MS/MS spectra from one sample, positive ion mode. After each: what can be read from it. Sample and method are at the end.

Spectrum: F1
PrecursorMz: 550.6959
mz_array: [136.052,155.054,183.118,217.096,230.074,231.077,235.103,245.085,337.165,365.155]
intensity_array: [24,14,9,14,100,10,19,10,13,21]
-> Unassigned. It comes off at 2.7 min.

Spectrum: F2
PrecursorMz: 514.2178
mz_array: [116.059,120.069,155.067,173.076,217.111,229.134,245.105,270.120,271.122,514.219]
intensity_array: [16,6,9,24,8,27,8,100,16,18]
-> No annotation. It comes off at 2.5 min.

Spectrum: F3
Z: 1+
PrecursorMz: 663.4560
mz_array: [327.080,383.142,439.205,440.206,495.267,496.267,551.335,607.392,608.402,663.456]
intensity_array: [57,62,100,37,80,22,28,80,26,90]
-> Tentative: Tris(2,4-di-tert-butylphenyl)phosphate (C42H63O4P, [M+H]+), CC(C)(C)c1ccc(OP(=O)(Oc2ccc(C(C)(C)C)cc2C(C)(C)C)Oc2ccc(C(C)(C)C)cc2C(C)(C)C)c(C(C)(C)C)c1, or a close isomer. It comes off at 9.6 min.
Annotated peaks: m/z 383.142 C22H24O4P+ | m/z 439.205 C26H32O4P+ | m/z 495.267 C30H40O4P+ | m/z 607.392 C38H56O4P+ loss of C4H8 | m/z 663.456 C42H64O4P+ precursor

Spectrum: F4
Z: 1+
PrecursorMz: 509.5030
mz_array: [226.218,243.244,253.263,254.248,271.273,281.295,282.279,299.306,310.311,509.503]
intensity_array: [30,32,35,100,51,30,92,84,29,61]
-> Likely formula C32H64N2O2 ([M+H]+, ion C32H65N2O2+). (p = 0.92). It comes off at 9.3 min.
Annotated peaks: m/z 243.244 C14H31N2O+ | m/z 253.263 C16H33N2+ | m/z 254.248 C16H32NO+ | m/z 271.273 C16H35N2O+ | m/z 281.295 C18H37N2+ | m/z 282.279 C18H36NO+ | m/z 299.306 C18H39N2O+ | m/z 310.311 C20H40NO+ | m/z 509.503 C32H65N2O2+ precursor
Possible structures for C32H64N2O2 [M+H]+ (probability): N-[2-(tetradecanoylamino)ethyl]hexadecanamide, CCCCCCCCCCCCCCCC(=O)NCCNC(=O)CCCCCCCCCCCCC 50% | not listed 50%

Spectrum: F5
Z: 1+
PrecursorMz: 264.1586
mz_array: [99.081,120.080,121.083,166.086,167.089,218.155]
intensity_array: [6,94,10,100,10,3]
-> Phe-C6:0, C15H21NO3, [M+H]+, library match (level 2). SMILES c1cccc(CC(NC(=O)CCCCC)C(=O)O)c1. It comes off at 3.2 min.
Annotated peaks: m/z 99.081 C6H11O+ (piece *C(=O)CCCCC) | m/z 120.080 C8H10N+ phenylalanine immonium | m/z 166.086 C9H12NO2+ (piece *NC(Cc1ccccc1)C(=O)O)

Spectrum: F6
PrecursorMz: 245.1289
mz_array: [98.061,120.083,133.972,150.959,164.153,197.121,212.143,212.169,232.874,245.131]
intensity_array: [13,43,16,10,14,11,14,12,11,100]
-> No confident match or formula. It comes off at 7.1 min.

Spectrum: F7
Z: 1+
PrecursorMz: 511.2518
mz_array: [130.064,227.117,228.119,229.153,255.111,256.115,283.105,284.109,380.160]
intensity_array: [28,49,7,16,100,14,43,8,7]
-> Likely formula C27H34N4O6 ([M+H]+, ion C27H35N4O6+). (p = 0.96). It comes off at 3.0 min.
Annotated peaks: m/z 130.064 C9H8N+ | m/z 227.117 C14H15N2O+ | m/z 229.153 C11H21N2O3+ | m/z 255.111 C15H15N2O2+ | m/z 283.105 C16H15N2O3+ | m/z 380.160 C21H22N3O4+

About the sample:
Species named by the depositors: Homo sapiens
Instrument: maXis
Preparation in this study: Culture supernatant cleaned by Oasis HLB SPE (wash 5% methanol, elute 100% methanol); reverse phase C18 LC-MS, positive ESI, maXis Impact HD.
Extract: SPE, 100% methanol elution
Strain: Bacteroides sp. 2 1 16
Medium: tryptic soy broth
Method: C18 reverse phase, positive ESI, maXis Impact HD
Material: culture supernatant
Setting: anaerobic
Dataset: HMP cultures full set
Tags: bacteria, cultures, gut
